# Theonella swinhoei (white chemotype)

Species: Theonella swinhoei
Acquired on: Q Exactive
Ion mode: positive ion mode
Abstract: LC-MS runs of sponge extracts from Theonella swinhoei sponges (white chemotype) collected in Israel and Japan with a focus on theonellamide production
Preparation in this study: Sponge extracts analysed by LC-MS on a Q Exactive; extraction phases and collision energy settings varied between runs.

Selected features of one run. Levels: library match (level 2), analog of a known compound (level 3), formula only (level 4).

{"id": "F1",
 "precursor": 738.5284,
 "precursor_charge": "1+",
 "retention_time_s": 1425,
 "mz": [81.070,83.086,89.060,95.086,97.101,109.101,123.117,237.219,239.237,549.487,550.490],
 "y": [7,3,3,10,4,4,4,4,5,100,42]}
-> Level 3: PG 32:1 | C38H73O10P | [M+NH4]+.
Peak assignments: 81.070 = C6H9+; 95.086 = C7H11+; 109.101 = C8H13+; 123.117 = C9H15+; 239.237 = C16H31O+

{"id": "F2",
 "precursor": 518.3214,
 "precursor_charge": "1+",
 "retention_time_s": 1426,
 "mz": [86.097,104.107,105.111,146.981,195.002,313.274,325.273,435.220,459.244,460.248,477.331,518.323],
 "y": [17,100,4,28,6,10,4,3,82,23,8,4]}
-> LPC 16:0, C24H50NO7P, [M+Na]+ (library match). (lysophosphatidylcholine).
Peak assignments: 86.097 = C5H12N+; 104.107 = C5H14NO+; 146.981 = C2H5NaO4P+; 313.274 = C19H37O3+; 518.323 = C24H50NNaO7P+ precursor

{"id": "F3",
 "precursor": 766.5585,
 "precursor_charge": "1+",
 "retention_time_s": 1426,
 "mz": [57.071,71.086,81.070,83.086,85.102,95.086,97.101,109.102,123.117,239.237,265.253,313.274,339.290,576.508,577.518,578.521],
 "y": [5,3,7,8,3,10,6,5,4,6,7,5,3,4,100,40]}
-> phosphatidylglycerol (or its isomer BMP); PG 34:1; C40H77O10P; [M+NH4]+.
Peak assignments: 57.071 = C4H9+; 81.070 = C6H9+; 83.086 = C6H11+; 95.086 = C7H11+; 97.101 = C7H13+; 109.102 = C8H13+; 123.117 = C9H15+; 239.237 = C16H31O+; 265.253 = C18H33O+; 313.274 = C19H37O3+

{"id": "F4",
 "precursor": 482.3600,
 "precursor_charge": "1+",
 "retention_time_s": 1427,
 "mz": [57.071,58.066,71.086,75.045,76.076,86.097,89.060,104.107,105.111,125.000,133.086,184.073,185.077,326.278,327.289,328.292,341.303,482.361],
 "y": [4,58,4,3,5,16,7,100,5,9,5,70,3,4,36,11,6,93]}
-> [M+H]+ of C24H52NO6P. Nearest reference: LPC O-16:0; the fit is partial. Compound class: ether lysophosphatidylcholine.
Peak assignments: 57.071 = C4H9+; 71.086 = C5H11+; 75.045 = C3H7O2+; 86.097 = C5H12N+; 104.107 = C5H14NO+; 125.000 = C2H6O4P+; 184.073 = C5H15NO4P+; 482.361 = C24H53NO6P+ precursor

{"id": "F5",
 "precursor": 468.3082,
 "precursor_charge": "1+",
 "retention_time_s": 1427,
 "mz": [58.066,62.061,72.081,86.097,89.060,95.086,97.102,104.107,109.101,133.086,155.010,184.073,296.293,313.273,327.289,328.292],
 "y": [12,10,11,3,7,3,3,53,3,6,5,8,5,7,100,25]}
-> The ion is best explained as C22H47NO7P+.
Peak assignments: 58.066 = C3H8N+; 62.061 = C2H8NO+; 72.081 = C4H10N+; 89.060 = C4H9O2+; 104.107 = C5H14NO+; 133.086 = C6H13O3+; 155.010 = C3H8O5P+; 184.073 = C5H15NO4P+

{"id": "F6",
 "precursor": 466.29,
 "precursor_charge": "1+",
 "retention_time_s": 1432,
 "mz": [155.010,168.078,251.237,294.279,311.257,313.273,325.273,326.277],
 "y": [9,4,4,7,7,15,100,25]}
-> lysophosphatidylethanolamine; LPE 17:1; C22H44NO7P; [M+H]+.
Peak assignments: 155.010 = C3H8O5P+

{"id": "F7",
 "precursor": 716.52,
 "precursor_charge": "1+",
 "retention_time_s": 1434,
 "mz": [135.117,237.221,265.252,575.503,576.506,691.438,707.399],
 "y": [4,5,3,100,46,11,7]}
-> [M+H]+ of PE 34:2, C39H74NO8P (rule-based lipid annotation).
Peak assignments: 237.221 = C16H29O+

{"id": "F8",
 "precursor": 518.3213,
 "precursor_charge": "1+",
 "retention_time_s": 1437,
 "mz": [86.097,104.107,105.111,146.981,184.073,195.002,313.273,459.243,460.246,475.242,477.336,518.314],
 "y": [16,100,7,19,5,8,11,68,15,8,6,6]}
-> C24H50NO7P, seen as [M+Na]+: LPC 16:0. Class: lysophosphatidylcholine.
Peak assignments: 86.097 = C5H12N+; 104.107 = C5H14NO+; 146.981 = C2H5NaO4P+

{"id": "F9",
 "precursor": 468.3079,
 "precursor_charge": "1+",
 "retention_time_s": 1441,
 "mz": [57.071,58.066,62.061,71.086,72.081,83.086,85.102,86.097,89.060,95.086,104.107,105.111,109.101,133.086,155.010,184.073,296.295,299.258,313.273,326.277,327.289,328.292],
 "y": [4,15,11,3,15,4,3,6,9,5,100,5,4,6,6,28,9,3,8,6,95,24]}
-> Level 4: C22H47NO7P+.
Peak assignments: 58.066 = C3H8N+; 62.061 = C2H8NO+; 72.081 = C4H10N+; 83.086 = C6H11+; 86.097 = C5H12N+; 89.060 = C4H9O2+; 95.086 = C7H11+; 104.107 = C5H14NO+; 133.086 = C6H13O3+; 184.073 = C5H15NO4P+; 296.295 = C19H38NO+

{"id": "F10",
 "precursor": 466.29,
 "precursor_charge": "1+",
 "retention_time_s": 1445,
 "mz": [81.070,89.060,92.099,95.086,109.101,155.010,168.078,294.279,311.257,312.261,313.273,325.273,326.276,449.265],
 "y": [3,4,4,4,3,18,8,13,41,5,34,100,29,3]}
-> Level 3: LPE 17:1 | C22H44NO7P | [M+H]+. Double-bond position and branching are not determined.
Peak assignments: 155.010 = C3H8O5P+; 168.078 = C5H15NO3P+; 294.279 = C19H36NO+

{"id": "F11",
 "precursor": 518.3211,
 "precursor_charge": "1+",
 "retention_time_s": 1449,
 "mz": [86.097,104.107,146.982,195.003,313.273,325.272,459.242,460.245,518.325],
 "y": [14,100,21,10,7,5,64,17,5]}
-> C24H50NO7P, seen as [M+Na]+: LPC 16:0. Branching and the place of the chain on the backbone are not determined. Class: lysophosphatidylcholine.
Peak assignments: 86.097 = C5H12N+; 104.107 = C5H14NO+; 146.982 = C2H5NaO4P+; 518.325 = C24H50NNaO7P+ precursor

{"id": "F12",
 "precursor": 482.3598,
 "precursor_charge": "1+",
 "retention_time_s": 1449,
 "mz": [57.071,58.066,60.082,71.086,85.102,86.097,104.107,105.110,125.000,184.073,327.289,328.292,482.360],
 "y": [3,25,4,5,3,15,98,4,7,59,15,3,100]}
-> LPC O-16:0, C24H52NO6P, [M+H]+ (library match). The spectrum gives chain length, not branching or attachment site. Belongs to ether lysophosphatidylcholine.
Peak assignments: 57.071 = C4H9+; 60.082 = C3H10N+; 71.086 = C5H11+; 85.102 = C6H13+; 86.097 = C5H12N+; 104.107 = C5H14NO+; 125.000 = C2H6O4P+; 184.073 = C5H15NO4P+; 482.360 = C24H53NO6P+ precursor

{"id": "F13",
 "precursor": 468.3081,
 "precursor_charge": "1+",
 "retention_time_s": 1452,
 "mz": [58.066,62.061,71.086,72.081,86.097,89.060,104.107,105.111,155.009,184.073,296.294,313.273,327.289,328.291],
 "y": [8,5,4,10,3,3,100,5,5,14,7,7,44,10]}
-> Level 4: C22H47NO7P+.
Peak assignments: 58.066 = C3H8N+; 62.061 = C2H8NO+; 72.081 = C4H10N+; 104.107 = C5H14NO+; 184.073 = C9H12O4+•

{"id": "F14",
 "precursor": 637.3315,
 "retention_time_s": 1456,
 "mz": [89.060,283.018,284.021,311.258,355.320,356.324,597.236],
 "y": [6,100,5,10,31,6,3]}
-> Not annotated.

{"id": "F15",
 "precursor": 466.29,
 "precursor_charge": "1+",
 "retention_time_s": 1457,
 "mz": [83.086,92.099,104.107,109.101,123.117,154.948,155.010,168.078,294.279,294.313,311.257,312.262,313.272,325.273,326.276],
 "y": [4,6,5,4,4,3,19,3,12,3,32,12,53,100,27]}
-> Level 3: LPE 17:1 | C22H44NO7P | [M+H]+.
Peak assignments: 109.101 = C8H13+; 155.010 = C3H8O5P+

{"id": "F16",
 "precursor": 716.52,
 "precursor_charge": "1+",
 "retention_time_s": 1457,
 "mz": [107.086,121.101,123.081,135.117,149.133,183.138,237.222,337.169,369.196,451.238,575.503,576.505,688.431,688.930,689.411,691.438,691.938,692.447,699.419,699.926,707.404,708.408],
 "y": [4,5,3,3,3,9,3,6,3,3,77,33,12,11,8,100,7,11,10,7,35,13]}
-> Level 3: PE 34:2 | C39H74NO8P | [M+H]+.
Peak assignments: 121.101 = C9H13+; 183.138 = C11H19O2+

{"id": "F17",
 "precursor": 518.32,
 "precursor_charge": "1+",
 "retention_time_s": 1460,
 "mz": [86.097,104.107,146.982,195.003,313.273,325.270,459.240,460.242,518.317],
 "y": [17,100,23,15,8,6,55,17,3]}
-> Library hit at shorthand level: LPC 16:0 | C24H50NO7P | [M+Na]+. Compound class: lysophosphatidylcholine.
Peak assignments: 86.097 = C5H12N+; 104.107 = C5H14NO+; 146.982 = C2H5NaO4P+; 518.317 = C24H50NNaO7P+ precursor

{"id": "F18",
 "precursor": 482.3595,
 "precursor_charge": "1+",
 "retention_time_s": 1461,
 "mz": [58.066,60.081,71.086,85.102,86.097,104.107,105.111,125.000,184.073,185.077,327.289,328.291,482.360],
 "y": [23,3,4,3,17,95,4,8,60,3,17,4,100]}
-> C24H52NO6P, seen as [M+H]+: LPC O-16:0. Class: ether lysophosphatidylcholine.
Peak assignments: 60.081 = C3H10N+; 71.086 = C5H11+; 85.102 = C6H13+; 86.097 = C5H12N+; 104.107 = C5H14NO+; 125.000 = C2H6O4P+; 184.073 = C5H15NO4P+; 482.360 = C24H53NO6P+ precursor

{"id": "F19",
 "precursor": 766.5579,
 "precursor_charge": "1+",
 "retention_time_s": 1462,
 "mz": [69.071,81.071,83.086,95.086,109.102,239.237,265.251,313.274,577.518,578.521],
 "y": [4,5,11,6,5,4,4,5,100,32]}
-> Fragments are those of a phosphatidylglycerol (or its isomer BMP). Mass fits PG 34:1, C40H77O10P, as [M+NH4]+. Sum composition; the individual chains are not resolved.
Peak assignments: 69.071 = C5H9+; 81.071 = C6H9+; 83.086 = C6H11+; 95.086 = C7H11+; 109.102 = C8H13+; 313.274 = C19H37O3+

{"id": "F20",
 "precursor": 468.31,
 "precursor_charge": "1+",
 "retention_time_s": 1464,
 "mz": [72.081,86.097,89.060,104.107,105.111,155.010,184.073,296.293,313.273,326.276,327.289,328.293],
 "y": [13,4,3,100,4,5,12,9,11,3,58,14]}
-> Precursor ion composition C22H47NO7P+; no structure assigned.
Peak assignments: 72.081 = C4H10N+; 104.107 = C5H14NO+; 155.010 = C3H8O5P+; 184.073 = C9H12O4+•

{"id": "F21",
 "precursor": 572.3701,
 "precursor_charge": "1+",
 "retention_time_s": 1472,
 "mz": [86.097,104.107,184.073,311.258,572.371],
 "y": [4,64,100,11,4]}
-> LPC 22:4, C30H54NO7P, [M+H]+; lysophosphatidylcholine by its class-specific fragments. Double-bond position and branching are not determined.
Peak assignments: 104.107 = C5H14NO+; 184.073 = C5H15NO4P+; 311.258 = C19H35O3+; 572.371 = C30H55NO7P+ precursor

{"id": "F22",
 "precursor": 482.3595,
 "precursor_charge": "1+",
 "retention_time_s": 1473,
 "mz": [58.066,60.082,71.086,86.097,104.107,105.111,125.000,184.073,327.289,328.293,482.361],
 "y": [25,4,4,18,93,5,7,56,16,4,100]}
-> Lipid LPC O-16:0 (C24H52NO6P, [M+H]+), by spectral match. Compound class: ether lysophosphatidylcholine.
Peak assignments: 60.082 = C3H10N+; 71.086 = C5H11+; 86.097 = C5H12N+; 104.107 = C5H14NO+; 125.000 = C2H6O4P+; 184.073 = C5H15NO4P+; 482.361 = C24H53NO6P+ precursor

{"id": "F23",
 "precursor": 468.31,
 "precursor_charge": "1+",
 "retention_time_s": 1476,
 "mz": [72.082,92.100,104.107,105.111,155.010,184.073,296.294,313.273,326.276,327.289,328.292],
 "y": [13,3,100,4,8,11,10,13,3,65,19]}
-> Precursor ion composition C22H47NO7P+; no structure assigned.
Peak assignments: 72.082 = C4H10N+; 104.107 = C5H14NO+; 155.010 = C3H8O5P+; 184.073 = C5H15NO4P+

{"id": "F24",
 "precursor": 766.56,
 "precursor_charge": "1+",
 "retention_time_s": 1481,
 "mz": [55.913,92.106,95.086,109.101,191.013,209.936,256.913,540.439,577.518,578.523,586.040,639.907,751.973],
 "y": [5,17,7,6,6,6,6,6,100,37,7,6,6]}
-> phosphatidylglycerol (or its isomer BMP); PG 34:1; C40H77O10P; [M+NH4]+.
Peak assignments: 95.086 = C7H11+; 109.101 = C8H13+; 540.439 = C28H63NO6P+

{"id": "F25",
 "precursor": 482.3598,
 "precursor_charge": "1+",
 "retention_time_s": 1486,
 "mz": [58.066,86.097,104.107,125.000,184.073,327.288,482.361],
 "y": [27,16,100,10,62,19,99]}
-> [M+H]+ of LPC O-16:0, C24H52NO6P; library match, given at the level the spectrum supports. Compound class: ether lysophosphatidylcholine.
Peak assignments: 86.097 = C5H12N+; 104.107 = C5H14NO+; 125.000 = C2H6O4P+; 184.073 = C5H15NO4P+; 482.361 = C24H53NO6P+ precursor

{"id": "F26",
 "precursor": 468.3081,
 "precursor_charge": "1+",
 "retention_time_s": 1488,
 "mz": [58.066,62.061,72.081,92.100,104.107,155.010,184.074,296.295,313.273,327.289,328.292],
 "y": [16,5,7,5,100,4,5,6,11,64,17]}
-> [M+H]+ of LPE 17:0, C22H46NO7P (rule-based lipid annotation).
Peak assignments: 58.066 = C3H8N+; 62.061 = C2H8NO+; 72.081 = C4H10N+; 155.010 = C3H8O5P+; 296.295 = C19H38NO+; 327.289 = C20H39O3+

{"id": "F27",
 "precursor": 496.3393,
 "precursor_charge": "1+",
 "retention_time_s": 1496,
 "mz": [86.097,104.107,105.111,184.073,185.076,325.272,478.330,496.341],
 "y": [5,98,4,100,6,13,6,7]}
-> lysophosphatidylcholine; LPC 16:0; C24H50NO7P; [M+H]+.
Peak assignments: 86.097 = C5H12N+; 104.107 = C5H14NO+; 184.073 = C5H15NO4P+; 478.330 = C24H49NO6P+ (loss of H2O); 496.341 = C24H51NO7P+ precursor

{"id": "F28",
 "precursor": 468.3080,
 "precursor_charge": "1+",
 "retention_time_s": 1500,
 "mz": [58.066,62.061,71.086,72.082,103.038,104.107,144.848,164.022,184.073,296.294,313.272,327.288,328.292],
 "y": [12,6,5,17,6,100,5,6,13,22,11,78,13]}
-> The ion is best explained as C22H47NO7P+.
Peak assignments: 58.066 = C3H8N+; 62.061 = C2H8NO+; 71.086 = C5H11+; 72.082 = C4H10N+; 103.038 = C4H7O3+; 104.107 = C5H14NO+; 184.073 = C5H15NO4P+
